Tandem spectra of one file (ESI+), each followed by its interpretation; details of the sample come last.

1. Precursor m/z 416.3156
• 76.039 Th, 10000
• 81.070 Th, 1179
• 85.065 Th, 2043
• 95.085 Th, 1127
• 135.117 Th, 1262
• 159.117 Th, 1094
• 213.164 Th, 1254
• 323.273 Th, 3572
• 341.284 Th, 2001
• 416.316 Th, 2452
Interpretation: Composition C26H42NO3+; not identified further. Likely class: Steroids and steroid derivatives. Confidence 1.00. Retention time: 5.0 min.
Peak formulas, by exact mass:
76.039 C2H6NO2+
81.070 C6H9+
85.065 C5H9O+
95.085 C7H11+
135.117 C10H15+
159.117 C12H15+
213.164 C16H21+
323.273 C24H35+ loss of C2H7NO3
341.284 C24H37O+ loss of C2H5NO2
416.316 precursor

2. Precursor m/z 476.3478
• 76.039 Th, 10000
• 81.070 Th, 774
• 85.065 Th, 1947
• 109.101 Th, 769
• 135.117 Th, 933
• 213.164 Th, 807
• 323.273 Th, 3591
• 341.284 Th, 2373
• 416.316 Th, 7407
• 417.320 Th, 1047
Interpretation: Ion C27H46N3O4+, likely [M+H]+ of C27H45N3O4; structure open. Confidence 0.96. Retention time: 5.0 min.
Peak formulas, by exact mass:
76.039 C2H6NO2+
81.070 C6H9+
85.065 C5H9O+
109.101 C8H13+
135.117 C10H15+
213.164 C16H21+
323.273 C24H35+ loss of C3H11N3O4
341.284 C24H37O+ loss of C3H9N3O3
416.316 C26H42NO3+ loss of CH4N2O
Candidates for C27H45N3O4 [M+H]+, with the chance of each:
CC(CCC(=O)NCC(=O)O)C1CCC2C3CCC4CC(NC(N)=O)CCC4(C)C3CCC12C (in silico): 15%
something else: 85%

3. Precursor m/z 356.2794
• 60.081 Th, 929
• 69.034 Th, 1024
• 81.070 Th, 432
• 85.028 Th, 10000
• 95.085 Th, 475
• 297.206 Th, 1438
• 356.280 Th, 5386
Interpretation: Lipid: CAR 13:1 (C20H37NO4, [M+H]+). Retention time: 5.1 min.
Peak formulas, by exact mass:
60.081 C3H10N+
69.034 C4H5O+
81.070 C6H9+
85.028 C4H5O2+
95.085 C7H11+
297.206 C17H29O4+ loss of C3H9N
356.280 precursor

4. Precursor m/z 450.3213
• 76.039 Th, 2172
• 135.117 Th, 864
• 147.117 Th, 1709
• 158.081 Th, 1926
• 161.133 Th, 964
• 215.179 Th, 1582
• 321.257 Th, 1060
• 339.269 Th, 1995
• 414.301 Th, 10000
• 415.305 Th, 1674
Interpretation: Formula C26H43NO5, ion [M+H]+. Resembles Glycoursodeoxycholic acid (CC(CCC(=O)NCC(=O)O)C1CCC2C3C(O)CC4CC(O)CCC4(C)C3CCC12C) but not peak for peak; possibly an isomer. The spectrum does not separate it from glycodeoxycholic acid (CC(CCC(=O)NCC(=O)O)C1CCC2C3CCC4CC(O)CCC4(C)C3CC(O)C12C). Retention time: 5.1 min.
Peak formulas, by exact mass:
76.039 C2H6NO2+
135.117 C10H15+
147.117 C11H15+
158.081 C7H12NO3+
161.133 C12H17+
215.179 C16H23+
321.257 C24H33+ loss of C2H11NO5
339.269 C24H35O+ loss of C2H9NO4
414.301 C26H40NO3+ loss of 2 H2O

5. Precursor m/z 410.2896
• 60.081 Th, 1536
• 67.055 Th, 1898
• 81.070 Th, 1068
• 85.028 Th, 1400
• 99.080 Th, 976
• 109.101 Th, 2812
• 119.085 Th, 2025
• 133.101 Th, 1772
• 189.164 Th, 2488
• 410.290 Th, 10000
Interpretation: Lipid: CAR 16:3;O (C23H39NO5, [M+H]+). Retention time: 5.1 min.
Peak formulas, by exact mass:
60.081 C3H10N+
67.055 C5H7+
81.070 C6H9+
85.028 C4H5O2+
99.080 C6H11O+
109.101 C8H13+
119.085 C9H11+
133.101 C10H13+
189.164 C14H21+
410.290 precursor

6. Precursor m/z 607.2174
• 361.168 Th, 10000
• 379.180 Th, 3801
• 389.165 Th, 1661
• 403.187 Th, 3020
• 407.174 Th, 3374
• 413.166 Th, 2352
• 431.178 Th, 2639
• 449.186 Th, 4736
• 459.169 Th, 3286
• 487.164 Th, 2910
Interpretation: Not annotated. Retention time: 5.2 min.

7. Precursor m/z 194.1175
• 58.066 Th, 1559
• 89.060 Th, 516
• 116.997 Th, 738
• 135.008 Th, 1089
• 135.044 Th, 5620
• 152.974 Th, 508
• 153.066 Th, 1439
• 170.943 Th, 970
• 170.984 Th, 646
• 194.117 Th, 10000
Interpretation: Composition C11H16NO2+; not identified further. Confidence 0.96. Retention time: 5.2 min.
Peak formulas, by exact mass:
58.066 C3H8N+ loss of C8H8O2
135.044 C8H7O2+ loss of C3H9N
194.117 precursor

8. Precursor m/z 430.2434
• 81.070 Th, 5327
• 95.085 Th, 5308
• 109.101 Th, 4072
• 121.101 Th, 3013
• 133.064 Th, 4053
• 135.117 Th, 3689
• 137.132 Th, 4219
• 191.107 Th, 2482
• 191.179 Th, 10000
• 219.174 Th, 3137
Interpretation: Ion C21H36NO8+, likely [M+NH4]+ of C21H32O8; structure open. Confidence 0.95. Retention time: 5.4 min.
Peak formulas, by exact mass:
81.070 C6H9+
95.085 C7H11+
109.101 C8H13+
121.101 C9H13+
133.064 C9H9O+
135.117 C10H15+
137.132 C10H17+
191.107 C12H15O2+
191.179 C14H23+
219.174 C15H23O+

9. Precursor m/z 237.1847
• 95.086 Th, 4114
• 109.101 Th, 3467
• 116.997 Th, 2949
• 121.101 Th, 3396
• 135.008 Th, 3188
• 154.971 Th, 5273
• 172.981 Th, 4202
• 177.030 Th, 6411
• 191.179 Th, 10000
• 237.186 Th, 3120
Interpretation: Ion C15H25O2+, likely [M+H]+ of C15H24O2; structure open. Confidence 0.96. Retention time: 5.4 min.
Peak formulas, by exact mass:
95.086 C7H11+ loss of C8H14O2
109.101 C8H13+ loss of C7H12O2
121.101 C9H13+ loss of C6H12O2
191.179 C14H23+ loss of CH2O2
237.186 precursor
Candidates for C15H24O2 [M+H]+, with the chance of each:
farnesoic acid, CC(C)=CCCC(C)=CCCC(C)=CC(=O)O: 26%
Sanghuanglin, C=C1CCCC(C)(C)C1CCC(C)=CC(=O)O: 6%
3,5,6,10-tetramethylundeca-2,4,9-trienoic acid, CC(C)=CCCC(C)C(C)=CC(C)=CC(=O)O: 4%
something else: 64%

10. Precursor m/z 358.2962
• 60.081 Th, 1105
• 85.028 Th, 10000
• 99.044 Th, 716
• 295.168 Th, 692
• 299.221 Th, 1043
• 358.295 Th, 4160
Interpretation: acylcarnitine; CAR 13:0; C20H39NO4; [M+H]+. Retention time: 5.5 min.
Peak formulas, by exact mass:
60.081 C3H10N+
85.028 C4H5O2+
99.044 C5H7O2+
299.221 C17H31O4+ loss of C3H9N
358.295 precursor

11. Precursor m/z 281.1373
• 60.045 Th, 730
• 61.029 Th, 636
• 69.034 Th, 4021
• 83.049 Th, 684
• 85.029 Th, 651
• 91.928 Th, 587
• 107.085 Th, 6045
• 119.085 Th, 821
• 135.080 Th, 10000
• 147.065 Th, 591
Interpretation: Composition C15H21O5+; not identified further. Confidence 1.00. Retention time: 5.5 min.
Peak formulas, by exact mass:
61.029 C2H5O2+
69.034 C4H5O+
83.049 C5H7O+ loss of C10H14O4
85.029 C4H5O2+ loss of C11H16O3
107.085 C8H11+ loss of C7H10O5
119.085 C9H11+ loss of C6H10O5
135.080 C9H11O+ loss of C6H10O4
147.065 C6H11O4+ loss of C9H10O
Candidates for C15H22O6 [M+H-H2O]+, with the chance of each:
Cc1ccc(C2OC(CO)C(O)C(C(O)CO)O2)cc1C: 27%
Cc1ccc(C2OCC(O)C(C(O)C(O)CO)O2)cc1C: 9%
Cc1ccc(C2OCC(O)C(C(O)C(O)CO)O2)c(C)c1: 7%
something else: 57%

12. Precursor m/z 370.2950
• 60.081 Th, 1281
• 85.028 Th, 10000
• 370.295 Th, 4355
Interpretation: Level 3: CAR 14:1 | C21H39NO4 | [M+H]+. Retention time: 5.5 min.
Peak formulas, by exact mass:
60.081 C3H10N+
85.028 C4H5O2+
370.295 precursor

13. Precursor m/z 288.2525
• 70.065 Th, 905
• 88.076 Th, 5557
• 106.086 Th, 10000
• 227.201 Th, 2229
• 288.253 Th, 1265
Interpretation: Lauryl diethanolamide, C16H33NO3, [M+H]+, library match (level 2). SMILES CCCCCCCCCCCC(=O)N(CCO)CCO Branching and double-bond position are not determined by this spectrum. Retention time: 5.5 min.
Peak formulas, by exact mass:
70.065 C4H8N+
88.076 C4H10NO+
106.086 C4H12NO2+ loss of C12H22O
227.201 C14H27O2+ loss of C2H7NO
288.253 precursor

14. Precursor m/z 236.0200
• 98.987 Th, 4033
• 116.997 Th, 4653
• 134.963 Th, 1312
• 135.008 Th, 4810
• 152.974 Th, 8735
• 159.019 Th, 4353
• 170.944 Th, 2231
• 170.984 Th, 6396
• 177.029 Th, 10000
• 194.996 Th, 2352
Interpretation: Not annotated. Retention time: 5.5 min.

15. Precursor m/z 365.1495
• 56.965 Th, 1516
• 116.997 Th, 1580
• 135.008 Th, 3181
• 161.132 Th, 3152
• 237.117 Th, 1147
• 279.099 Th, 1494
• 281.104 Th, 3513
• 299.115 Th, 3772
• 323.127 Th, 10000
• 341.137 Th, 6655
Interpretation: No annotation. Retention time: 5.6 min.

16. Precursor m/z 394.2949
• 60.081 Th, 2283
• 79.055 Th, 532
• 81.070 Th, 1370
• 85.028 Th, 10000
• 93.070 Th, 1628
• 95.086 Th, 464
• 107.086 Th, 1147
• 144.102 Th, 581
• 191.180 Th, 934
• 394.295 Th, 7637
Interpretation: Composition C23H40NO4+; not identified further. Confidence 1.00. Retention time: 5.6 min.
Peak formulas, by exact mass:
60.081 C3H10N+
79.055 C6H7+
81.070 C6H9+
85.028 C4H5O2+
93.070 C7H9+
95.086 C7H11+
107.086 C8H11+
144.102 C7H14NO2+
191.180 C14H23+
394.295 precursor

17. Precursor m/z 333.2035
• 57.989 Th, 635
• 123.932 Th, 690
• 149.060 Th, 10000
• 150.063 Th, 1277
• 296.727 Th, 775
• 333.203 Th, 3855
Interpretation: Unknown. Retention time: 5.6 min.

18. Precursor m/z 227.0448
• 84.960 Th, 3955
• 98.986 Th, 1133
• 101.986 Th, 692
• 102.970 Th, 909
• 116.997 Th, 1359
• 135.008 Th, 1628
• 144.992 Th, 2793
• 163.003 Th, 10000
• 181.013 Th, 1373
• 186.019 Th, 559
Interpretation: Not annotated. Retention time: 5.7 min.

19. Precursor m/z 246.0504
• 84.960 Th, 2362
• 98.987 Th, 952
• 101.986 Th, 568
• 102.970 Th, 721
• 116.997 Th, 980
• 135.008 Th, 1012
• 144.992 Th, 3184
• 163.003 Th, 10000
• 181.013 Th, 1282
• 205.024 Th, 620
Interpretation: No confident match or formula. Retention time: 5.7 min.

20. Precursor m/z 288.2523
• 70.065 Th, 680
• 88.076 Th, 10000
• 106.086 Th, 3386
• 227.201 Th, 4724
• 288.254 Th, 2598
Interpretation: Lauryl diethanolamide, C16H33NO3, [M+H]+, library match (level 2). SMILES CCCCCCCCCCCC(=O)N(CCO)CCO The spectrum does not place double bonds or branches. Retention time: 6.0 min.
Peak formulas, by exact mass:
70.065 C4H8N+
88.076 C4H10NO+
106.086 C4H12NO2+ loss of C12H22O
227.201 C14H27O2+ loss of C2H7NO
288.254 precursor

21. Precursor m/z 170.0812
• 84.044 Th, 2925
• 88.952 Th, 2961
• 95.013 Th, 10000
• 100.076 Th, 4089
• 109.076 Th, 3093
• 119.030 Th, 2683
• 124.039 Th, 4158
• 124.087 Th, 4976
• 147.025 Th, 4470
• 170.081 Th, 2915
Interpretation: Composition C8H12NO3+; not identified further. Confidence 1.00. Retention time: 6.0 min.
Peak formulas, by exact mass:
84.044 C4H6NO+ loss of C4H6O2
95.013 C5H3O2+ loss of C3H9NO
100.076 C5H10NO+ loss of C3H2O2
124.039 C6H6NO2+ loss of C2H6O
170.081 precursor

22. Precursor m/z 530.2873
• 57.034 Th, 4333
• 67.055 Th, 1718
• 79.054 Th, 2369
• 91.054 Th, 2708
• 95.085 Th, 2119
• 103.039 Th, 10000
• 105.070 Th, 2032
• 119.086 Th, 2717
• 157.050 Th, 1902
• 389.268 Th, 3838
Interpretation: Composition C26H45NO8P+; not identified further. Likely class: Glycerophospholipids. Confidence 0.92. Retention time: 6.2 min.
Peak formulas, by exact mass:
57.034 C3H5O+
67.055 C5H7+
79.054 C6H7+
91.054 C7H7+
95.085 C7H11+
103.039 C4H7O3+
105.070 C8H9+
119.086 C9H11+
157.050 C7H9O4+
389.268 C24H37O4+ loss of C2H8NO4P

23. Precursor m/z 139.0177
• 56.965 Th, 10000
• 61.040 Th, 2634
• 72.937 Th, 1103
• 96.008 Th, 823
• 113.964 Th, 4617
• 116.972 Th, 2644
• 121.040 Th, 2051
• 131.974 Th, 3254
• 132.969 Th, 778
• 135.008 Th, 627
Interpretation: No confident match or formula. Retention time: 6.2 min.

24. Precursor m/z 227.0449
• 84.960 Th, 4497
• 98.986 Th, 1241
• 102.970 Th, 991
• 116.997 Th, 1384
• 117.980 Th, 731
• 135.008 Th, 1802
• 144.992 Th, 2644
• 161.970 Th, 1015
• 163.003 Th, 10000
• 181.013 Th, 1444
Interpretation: No confident match or formula. Retention time: 6.2 min.

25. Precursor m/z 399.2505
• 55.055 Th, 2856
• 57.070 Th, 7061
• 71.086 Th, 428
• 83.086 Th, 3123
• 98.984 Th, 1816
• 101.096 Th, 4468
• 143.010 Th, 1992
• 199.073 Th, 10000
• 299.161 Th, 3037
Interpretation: Best structure, with high confidence: Tri(butoxyethyl)phosphate, CCCCOCCOP(=O)(OCCOCCCC)OCCOCCCC (C18H39O7P, [M+H]+). Likely class: Organic phosphoric acids and derivatives. Confidence 0.97. Retention time: 6.4 min.
Peak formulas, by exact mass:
55.055 C4H7+
57.070 C4H9+ from *CCCC
71.086 C5H11+
83.086 C6H11+
98.984 H4O4P+
101.096 C6H13O+ from *CCOCCCC
143.010 C2H8O5P+
199.073 C6H16O5P+
299.161 C12H28O6P+ from *OP(=O)(OCCOCCCC)OCCOCCCC
Candidates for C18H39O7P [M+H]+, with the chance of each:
Tri(butoxyethyl)phosphate, CCCCOCCOP(=O)(OCCOCCCC)OCCOCCCC: 97%
something else: 3%

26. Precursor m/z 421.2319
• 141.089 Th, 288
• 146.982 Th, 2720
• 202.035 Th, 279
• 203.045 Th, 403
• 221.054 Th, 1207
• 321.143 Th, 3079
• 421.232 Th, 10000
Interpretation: Ion C18H39NaO7P+, likely [M+Na]+ of C18H39O7P; structure open. Confidence 1.00. Retention time: 6.4 min.
Peak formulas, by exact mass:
141.089 C6H14NaO2+
146.982 C2H5NaO4P+
203.045 C6H13NaO4P+
221.054 C6H15NaO5P+
321.143 C12H27NaO6P+ loss of C6H12O
421.232 precursor
Candidates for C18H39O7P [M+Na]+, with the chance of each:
Tri(butoxyethyl)phosphate, CCCCOCCOP(=O)(OCCOCCCC)OCCOCCCC: 17%
something else: 83%

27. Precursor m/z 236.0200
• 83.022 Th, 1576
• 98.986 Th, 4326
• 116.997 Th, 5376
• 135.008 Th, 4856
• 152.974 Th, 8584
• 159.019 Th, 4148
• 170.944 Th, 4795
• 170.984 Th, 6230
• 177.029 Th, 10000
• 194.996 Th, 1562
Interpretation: No confident match or formula. Retention time: 6.5 min.

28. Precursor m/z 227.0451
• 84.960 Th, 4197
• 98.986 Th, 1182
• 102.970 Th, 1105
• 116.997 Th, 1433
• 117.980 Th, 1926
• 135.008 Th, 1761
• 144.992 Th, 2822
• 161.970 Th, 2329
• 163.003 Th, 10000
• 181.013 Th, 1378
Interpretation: Unassigned. Retention time: 6.8 min.

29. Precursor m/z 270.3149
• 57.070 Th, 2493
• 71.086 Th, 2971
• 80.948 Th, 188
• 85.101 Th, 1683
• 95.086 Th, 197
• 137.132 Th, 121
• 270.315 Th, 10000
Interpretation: Composition C18H40N+; not identified further. Likely class: Organonitrogen compounds. Confidence 1.00. Retention time: 6.8 min.
Peak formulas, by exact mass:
57.070 C4H9+
71.086 C5H11+ loss of C13H29N
85.101 C6H13+ loss of C12H27N
270.315 precursor

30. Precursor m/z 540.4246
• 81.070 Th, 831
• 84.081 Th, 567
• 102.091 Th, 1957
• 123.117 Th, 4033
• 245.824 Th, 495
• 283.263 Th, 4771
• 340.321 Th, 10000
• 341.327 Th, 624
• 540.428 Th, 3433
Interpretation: Composition C31H58NO6+; not identified further. Confidence 0.99. Retention time: 6.9 min.
Peak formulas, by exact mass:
81.070 C6H9+
84.081 C5H10N+
102.091 C5H12NO+
123.117 C9H15+
283.263 C18H35O2+
340.321 C21H42NO2+
540.428 precursor

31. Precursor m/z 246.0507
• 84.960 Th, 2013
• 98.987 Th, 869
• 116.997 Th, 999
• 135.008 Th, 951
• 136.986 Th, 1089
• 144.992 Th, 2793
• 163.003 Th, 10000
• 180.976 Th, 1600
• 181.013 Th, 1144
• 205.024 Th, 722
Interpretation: No confident match or formula. Retention time: 7.0 min.

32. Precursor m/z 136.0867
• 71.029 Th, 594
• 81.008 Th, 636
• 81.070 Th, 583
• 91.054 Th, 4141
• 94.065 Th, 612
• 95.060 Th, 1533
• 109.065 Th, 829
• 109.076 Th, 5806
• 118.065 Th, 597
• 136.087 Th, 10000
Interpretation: Composition C7H10N3+; not identified further. Confidence 1.00. Retention time: 7.3 min.
Peak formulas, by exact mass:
81.070 C6H9+ loss of CHN3
94.065 C6H8N+ loss of CH2N2
95.060 C5H7N2+ loss of C2H3N
109.076 C6H9N2+ loss of HCN
136.087 precursor

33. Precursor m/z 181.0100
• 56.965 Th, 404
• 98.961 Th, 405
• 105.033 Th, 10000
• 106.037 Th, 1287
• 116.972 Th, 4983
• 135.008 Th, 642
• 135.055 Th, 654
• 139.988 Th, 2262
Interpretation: Unknown. Retention time: 7.5 min.

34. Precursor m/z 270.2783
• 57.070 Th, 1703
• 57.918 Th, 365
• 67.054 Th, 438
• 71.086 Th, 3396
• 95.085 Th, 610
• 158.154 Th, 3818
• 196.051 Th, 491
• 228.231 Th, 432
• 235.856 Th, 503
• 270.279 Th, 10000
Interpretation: Ion C17H36NO+, likely [M+H]+ of C17H35NO; structure open. Confidence 0.95. Retention time: 7.7 min.
Peak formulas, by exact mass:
57.070 C4H9+
67.054 C5H7+
71.086 C5H11+ loss of C12H25NO
95.085 C7H11+ loss of C10H25NO
158.154 C9H20NO+ loss of C8H16
228.231 C14H30NO+ loss of C3H6
270.279 precursor
Candidates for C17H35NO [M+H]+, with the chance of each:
N,N-bis(2-ethylhexyl)formamide, CCCCC(CC)CN(C=O)CC(CC)CCCC: 28%
N,N-dioctylformamide, CCCCCCCCN(C=O)CCCCCCCC: 6%
N-octylnonanamide, CCCCCCCCNC(=O)CCCCCCCC: 4%
something else: 62%

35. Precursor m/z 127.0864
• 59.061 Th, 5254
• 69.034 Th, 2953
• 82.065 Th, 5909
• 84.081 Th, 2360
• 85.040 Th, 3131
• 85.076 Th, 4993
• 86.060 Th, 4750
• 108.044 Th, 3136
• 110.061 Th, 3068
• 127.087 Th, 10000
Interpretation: Composition C6H11N2O+; not identified further. Confidence 0.99. Retention time: 7.8 min.
Peak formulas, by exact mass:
59.061 C2H7N2+ loss of C4H4O
69.034 C4H5O+ loss of C2H6N2
82.065 C5H8N+ loss of CH3NO
84.081 C5H10N+ loss of HNCO
85.040 C3H5N2O+ loss of C3H6
85.076 C4H9N2+ loss of C2H2O
86.060 C4H8NO+ loss of C2H3N
110.061 C6H8NO+ loss of NH3
127.087 precursor

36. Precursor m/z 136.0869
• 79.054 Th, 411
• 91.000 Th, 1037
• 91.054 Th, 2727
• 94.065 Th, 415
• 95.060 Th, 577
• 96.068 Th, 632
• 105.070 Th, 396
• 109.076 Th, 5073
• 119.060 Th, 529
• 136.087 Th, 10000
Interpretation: Composition C7H10N3+; not identified further. Confidence 1.00. Retention time: 7.9 min.
Peak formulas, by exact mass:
79.054 C6H7+ loss of CH3N3
94.065 C6H8N+ loss of CH2N2
95.060 C5H7N2+ loss of C2H3N
109.076 C6H9N2+ loss of HCN
119.060 C7H7N2+ loss of NH3
136.087 precursor

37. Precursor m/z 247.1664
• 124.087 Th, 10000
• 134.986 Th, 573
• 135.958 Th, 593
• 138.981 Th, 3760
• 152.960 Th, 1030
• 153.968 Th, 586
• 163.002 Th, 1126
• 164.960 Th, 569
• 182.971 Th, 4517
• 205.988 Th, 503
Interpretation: Not annotated. Retention time: 8.0 min.

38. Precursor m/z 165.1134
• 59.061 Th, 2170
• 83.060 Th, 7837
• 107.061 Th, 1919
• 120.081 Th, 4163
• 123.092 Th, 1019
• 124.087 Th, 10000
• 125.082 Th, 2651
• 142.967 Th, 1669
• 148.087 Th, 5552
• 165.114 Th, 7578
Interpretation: Composition C8H13N4+; not identified further. Confidence 0.94. Retention time: 8.2 min.
Peak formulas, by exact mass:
59.061 C2H7N2+ loss of C6H6N2
83.060 C4H7N2+ loss of C4H6N2
107.061 C6H7N2+ loss of C2H6N2
123.092 C7H11N2+ loss of CH2N2
124.087 C6H10N3+ loss of C2H3N
125.082 C5H9N4+ loss of C3H4
148.087 C8H10N3+ loss of NH3
165.114 precursor

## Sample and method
Species: Homo sapiens
MS platform: Q Exactive
Preparation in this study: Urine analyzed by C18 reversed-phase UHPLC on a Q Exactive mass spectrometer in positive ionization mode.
Sample metadata: method: C18 RP-UHPLC positive mode, Q Exactive; material: urine; clinical group: healthy
Study: SEED Grants - - Urine
Accession: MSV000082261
